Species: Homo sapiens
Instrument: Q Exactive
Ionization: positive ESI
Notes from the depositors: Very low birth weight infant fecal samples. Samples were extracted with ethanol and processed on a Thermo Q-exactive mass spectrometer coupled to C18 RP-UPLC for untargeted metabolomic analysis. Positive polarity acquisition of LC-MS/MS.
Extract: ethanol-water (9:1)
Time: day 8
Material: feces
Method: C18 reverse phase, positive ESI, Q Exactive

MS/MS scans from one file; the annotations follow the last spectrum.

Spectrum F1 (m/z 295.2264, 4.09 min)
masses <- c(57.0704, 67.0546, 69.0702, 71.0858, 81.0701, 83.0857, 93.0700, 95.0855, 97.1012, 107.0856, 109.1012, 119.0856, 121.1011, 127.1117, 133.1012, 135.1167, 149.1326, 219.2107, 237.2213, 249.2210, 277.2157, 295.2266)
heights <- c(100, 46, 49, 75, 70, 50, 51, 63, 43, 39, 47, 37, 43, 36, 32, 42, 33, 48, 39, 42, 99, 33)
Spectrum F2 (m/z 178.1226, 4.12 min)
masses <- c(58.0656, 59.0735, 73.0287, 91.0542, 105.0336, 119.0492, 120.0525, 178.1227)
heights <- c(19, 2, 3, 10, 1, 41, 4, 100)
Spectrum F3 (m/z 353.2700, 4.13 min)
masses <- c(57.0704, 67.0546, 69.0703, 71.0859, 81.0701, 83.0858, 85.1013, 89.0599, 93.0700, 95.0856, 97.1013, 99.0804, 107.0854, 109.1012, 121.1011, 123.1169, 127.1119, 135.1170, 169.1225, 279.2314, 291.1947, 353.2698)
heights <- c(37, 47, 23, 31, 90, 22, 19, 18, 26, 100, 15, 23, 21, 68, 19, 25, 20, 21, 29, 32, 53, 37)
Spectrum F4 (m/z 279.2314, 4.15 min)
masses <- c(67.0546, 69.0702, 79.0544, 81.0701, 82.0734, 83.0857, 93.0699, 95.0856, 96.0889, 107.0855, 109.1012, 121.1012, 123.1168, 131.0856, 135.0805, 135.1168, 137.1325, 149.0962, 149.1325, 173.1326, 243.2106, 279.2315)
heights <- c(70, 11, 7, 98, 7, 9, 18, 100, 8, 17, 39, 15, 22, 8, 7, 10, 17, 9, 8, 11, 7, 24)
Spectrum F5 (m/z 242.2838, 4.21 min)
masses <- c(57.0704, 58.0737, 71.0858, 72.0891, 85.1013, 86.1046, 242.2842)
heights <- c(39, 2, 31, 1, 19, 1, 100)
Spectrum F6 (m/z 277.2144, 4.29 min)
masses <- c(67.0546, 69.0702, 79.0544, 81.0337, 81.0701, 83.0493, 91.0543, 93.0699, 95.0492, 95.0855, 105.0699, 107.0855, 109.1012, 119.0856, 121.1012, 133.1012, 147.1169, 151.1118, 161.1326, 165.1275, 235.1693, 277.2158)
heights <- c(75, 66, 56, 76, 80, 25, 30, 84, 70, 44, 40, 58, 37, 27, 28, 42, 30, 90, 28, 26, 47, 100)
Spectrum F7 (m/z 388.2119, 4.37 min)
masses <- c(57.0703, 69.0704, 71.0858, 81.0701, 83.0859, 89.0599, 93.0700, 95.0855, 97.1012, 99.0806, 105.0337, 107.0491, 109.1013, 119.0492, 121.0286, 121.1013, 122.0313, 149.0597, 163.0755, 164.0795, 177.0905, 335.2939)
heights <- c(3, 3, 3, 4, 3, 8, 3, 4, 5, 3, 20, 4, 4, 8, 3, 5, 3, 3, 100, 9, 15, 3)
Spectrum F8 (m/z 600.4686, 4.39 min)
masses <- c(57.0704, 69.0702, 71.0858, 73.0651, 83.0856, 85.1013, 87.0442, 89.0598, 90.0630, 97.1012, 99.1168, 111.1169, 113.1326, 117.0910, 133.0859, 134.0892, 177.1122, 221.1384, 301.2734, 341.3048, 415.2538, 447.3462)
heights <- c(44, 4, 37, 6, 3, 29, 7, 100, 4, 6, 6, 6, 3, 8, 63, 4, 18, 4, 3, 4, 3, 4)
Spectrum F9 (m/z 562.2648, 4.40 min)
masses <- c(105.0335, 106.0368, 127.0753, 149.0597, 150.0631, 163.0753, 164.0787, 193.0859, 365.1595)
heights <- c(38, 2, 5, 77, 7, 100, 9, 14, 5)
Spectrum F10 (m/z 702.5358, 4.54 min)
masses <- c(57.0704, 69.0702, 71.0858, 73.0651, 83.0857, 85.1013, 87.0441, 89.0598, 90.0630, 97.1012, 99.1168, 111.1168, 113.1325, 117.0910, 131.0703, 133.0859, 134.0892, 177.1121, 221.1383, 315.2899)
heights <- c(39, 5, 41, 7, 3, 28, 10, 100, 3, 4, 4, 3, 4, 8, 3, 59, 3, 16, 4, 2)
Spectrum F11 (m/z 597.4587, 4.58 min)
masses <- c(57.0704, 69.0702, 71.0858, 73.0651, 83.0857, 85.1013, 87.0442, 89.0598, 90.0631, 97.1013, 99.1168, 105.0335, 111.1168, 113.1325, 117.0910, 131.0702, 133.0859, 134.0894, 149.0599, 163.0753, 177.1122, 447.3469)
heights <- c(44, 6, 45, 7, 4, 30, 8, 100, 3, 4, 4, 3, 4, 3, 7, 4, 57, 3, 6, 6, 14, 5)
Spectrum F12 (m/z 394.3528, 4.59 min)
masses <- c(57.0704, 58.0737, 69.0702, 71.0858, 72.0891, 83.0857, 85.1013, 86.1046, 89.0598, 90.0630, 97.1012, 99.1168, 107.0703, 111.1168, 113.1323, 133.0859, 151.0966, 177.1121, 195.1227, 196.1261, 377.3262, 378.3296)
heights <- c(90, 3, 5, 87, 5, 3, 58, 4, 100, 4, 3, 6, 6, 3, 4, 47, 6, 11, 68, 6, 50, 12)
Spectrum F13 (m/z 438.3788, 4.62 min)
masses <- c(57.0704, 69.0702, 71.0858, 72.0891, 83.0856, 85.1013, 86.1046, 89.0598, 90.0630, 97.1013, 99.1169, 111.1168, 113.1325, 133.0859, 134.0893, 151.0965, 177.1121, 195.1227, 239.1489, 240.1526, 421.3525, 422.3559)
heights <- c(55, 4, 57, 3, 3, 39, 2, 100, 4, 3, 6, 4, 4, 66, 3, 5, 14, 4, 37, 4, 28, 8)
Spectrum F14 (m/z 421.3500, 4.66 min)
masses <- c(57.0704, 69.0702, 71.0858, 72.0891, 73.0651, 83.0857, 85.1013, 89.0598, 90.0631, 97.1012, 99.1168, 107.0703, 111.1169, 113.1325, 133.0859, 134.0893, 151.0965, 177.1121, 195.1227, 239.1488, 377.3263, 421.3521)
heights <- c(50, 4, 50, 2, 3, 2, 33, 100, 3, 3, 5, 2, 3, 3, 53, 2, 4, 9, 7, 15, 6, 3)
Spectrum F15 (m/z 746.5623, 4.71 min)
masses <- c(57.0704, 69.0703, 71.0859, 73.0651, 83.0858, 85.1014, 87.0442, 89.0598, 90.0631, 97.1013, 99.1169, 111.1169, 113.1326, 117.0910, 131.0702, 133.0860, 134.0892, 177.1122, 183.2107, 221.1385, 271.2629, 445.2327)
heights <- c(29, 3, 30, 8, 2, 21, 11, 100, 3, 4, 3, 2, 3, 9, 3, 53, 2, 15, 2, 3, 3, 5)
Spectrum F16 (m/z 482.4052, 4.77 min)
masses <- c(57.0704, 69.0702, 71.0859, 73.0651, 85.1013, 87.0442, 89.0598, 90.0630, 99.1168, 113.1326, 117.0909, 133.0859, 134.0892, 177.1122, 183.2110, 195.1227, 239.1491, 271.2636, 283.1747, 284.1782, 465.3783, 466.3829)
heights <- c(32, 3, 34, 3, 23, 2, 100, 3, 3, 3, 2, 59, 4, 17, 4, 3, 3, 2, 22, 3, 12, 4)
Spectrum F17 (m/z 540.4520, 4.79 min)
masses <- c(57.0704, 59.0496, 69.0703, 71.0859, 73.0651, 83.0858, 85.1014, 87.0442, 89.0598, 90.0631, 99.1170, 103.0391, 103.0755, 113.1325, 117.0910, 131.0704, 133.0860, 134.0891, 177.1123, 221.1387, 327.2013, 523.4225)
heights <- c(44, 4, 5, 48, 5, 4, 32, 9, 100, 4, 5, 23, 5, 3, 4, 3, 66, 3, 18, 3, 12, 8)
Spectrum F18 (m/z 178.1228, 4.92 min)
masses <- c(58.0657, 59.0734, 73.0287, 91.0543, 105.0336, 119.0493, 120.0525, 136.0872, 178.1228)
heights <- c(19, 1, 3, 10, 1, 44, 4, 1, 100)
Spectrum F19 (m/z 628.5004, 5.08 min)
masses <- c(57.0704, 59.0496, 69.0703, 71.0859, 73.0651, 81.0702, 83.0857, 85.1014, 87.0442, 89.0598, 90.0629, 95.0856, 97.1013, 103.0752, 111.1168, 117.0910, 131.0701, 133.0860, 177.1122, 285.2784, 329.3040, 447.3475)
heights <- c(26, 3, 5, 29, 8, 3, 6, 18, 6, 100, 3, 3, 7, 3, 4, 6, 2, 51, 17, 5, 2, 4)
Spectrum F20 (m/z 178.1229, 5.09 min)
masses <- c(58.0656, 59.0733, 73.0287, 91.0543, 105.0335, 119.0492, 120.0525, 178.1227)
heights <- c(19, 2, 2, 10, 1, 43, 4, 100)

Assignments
F1 (295.2264): Composition C18H31O3+; not identified further.
F2 (178.1226): Composition C11H16NO+; not identified further.
Structure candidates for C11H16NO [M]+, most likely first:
0.34 (3-formylphenyl)methyl-trimethylazanium, C[N+](C)(C)Cc1cccc(C=O)c1
0.27 (2-formylphenyl)methyl-trimethylazanium, C[N+](C)(C)Cc1ccccc1C=O
0.16 trimethyl(phenacyl)azanium, C[N+](C)(C)CC(=O)c1ccccc1
0.04 (4-formylphenyl)methyl-trimethylazanium, C[N+](C)(C)Cc1ccc(C=O)cc1
0.19 something else
F3 (353.2700): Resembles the [M+H-H2O]+ spectrum of FA 20:2;O (m/z 307.2632); the precursor differs by +CH2O2. That gives C21H37O4+. The formula is firmer than the structure.
F4 (279.2314): Composition C18H31O2+; not identified further.
F5 (242.2838): Main product ions: 71.0858 C5H11+, 57.0704 C4H9+. Composition C16H36N+; not identified further.
F6 (277.2144): Composition C18H29O2+; not identified further.
F7 (388.2119): Ion C22H30NO5+, likely [M+NH4]+ of C22H26O5; structure open.
F8 (600.4686): Putatively Polidocanol (C30H62O10, [M+NH4]+): CCCCCCCCCCCCOCCOCCOCCOCCOCCOCCOCCOCCOCCO Chain, branch and double-bond positions are not determined.
F9 (562.2648): Ion C29H40NO10+, likely [M+NH4]+ of C29H36O10; structure open.
F10 (702.5358): Ion C35H76NO12+, likely [M+NH4]+ of C35H72O12; structure open.
Structure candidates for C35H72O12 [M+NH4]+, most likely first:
0.30 CCCCCCCCCCCCCOCCOCCOCCOCCOCCOCCOCCOCCOCCOCCOCCO
0.08 CC(C)CCCCCCCCCCOCCOCCOCCOCCOCCOCCOCCOCCOCCOCCOCCO
0.62 something else
F11 (597.4587): Ion C31H65O10+, likely [M+H]+ of C31H64O10; structure open.
Structure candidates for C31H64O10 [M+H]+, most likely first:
0.29 CCCCCCCCCCCCCOCCOCCOCCOCCOCCOCCOCCOCCOCCO
0.06 CC(C)CCCCCCCCCCOCCOCCOCCOCCOCCOCCOCCOCCOCCO
0.03 CCCCCCCCCCC(C)COCCOCCOCCOCCOCCOCCOCCOCCOCCO
0.62 something else
F12 (394.3528): Main product ions: 71.0858 C5H11+, 57.0704 C4H9+. Ion C21H48NO5+, likely [M+NH4]+ of C21H44O5; structure open.
Structure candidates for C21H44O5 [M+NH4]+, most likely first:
0.30 2-[2-[2-(2-tridecoxyethoxy)ethoxy]ethoxy]ethanol, CCCCCCCCCCCCCOCCOCCOCCOCCO
0.05 2-[2-[2-[2-(11-methyldodecoxy)ethoxy]ethoxy]ethoxy]ethanol, CC(C)CCCCCCCCCCOCCOCCOCCOCCO
0.65 something else
F13 (438.3788): Ion C23H52NO6+, likely [M+NH4]+ of C23H48O6; structure open.
Structure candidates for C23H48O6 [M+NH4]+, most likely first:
0.30 2-[2-[2-[2-(2-tridecoxyethoxy)ethoxy]ethoxy]ethoxy]ethanol, CCCCCCCCCCCCCOCCOCCOCCOCCOCCO
0.70 something else
F14 (421.3500): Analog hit: Laureth-5 | CCCCCCCCCCCCOCCOCCOCCOCCOCCO | [M+H]+ | delta +14.0157 | +CH2. So [M+H]+ of C23H48O6. Suggests one more CH2 (methylated form or homolog). The link is tentative. Possibly an in-source product of F13.
F15 (746.5623): Ion C37H80NO13+, likely [M+NH4]+ of C37H76O13; structure open.
Structure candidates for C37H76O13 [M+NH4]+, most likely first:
0.30 CCCCCCCCCCCCCOCCOCCOCCOCCOCCOCCOCCOCCOCCOCCOCCOCCO
0.06 CC(C)CCCCCCCCCCOCCOCCOCCOCCOCCOCCOCCOCCOCCOCCOCCOCCO
0.64 something else
F16 (482.4052): Assigned ions: 283.1747 C12H27O7+, 85.1013 C6H13+, 71.0859 C5H11+, 57.0704 C4H9+. Ion C25H56NO7+, likely [M+NH4]+ of C25H52O7; structure open.
Structure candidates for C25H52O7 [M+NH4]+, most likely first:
0.30 CCCCCCCCCCCCCOCCOCCOCCOCCOCCOCCO
0.11 CC(C)CCCCCCCCCCOCCOCCOCCOCCOCCOCCO
0.59 something else
F17 (540.4520): Peaks explained: 85.1014 C6H13+, 71.0859 C5H11+, 57.0704 C4H9+. Ion C28H62NO8+, likely [M+NH4]+ of C28H58O8; structure open.
Structure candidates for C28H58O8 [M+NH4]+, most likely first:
0.48 CCCCCCCCCCCCCCOCCOCCOCCOCCOCCOCCOCCO
0.52 something else
F18 (178.1228): Assigned ions: 119.0493 C8H7O+, 91.0543 C7H7+, 58.0657 C3H8N+. Composition C11H16NO+; not identified further.
Structure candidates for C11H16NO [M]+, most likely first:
0.34 (3-formylphenyl)methyl-trimethylazanium, C[N+](C)(C)Cc1cccc(C=O)c1
0.27 (2-formylphenyl)methyl-trimethylazanium, C[N+](C)(C)Cc1ccccc1C=O
0.16 trimethyl(phenacyl)azanium, C[N+](C)(C)CC(=O)c1ccccc1
0.04 (4-formylphenyl)methyl-trimethylazanium, C[N+](C)(C)Cc1ccc(C=O)cc1
0.19 something else
F19 (628.5004): Peaks explained: 133.0860 C6H13O3+, 89.0598 C4H9O2+, 71.0859 C5H11+. Level 3: related to the [M+NH4]+ ion of Polidocanol, CCCCCCCCCCCCOCCOCCOCCOCCOCCOCCOCCOCCOCCO, with +C2H4 (+28.0313 Da). Formula C32H66O10, [M+NH4]+. Reads as C2H4 more (chain two carbons longer, or two methyls). The link is tentative.
F20 (178.1229): Composition C11H16NO+; not identified further.
Structure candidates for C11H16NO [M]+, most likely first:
0.34 (3-formylphenyl)methyl-trimethylazanium, C[N+](C)(C)Cc1cccc(C=O)c1
0.27 (2-formylphenyl)methyl-trimethylazanium, C[N+](C)(C)Cc1ccccc1C=O
0.16 trimethyl(phenacyl)azanium, C[N+](C)(C)CC(=O)c1ccccc1
0.04 (4-formylphenyl)methyl-trimethylazanium, C[N+](C)(C)Cc1ccc(C=O)cc1
0.19 something else
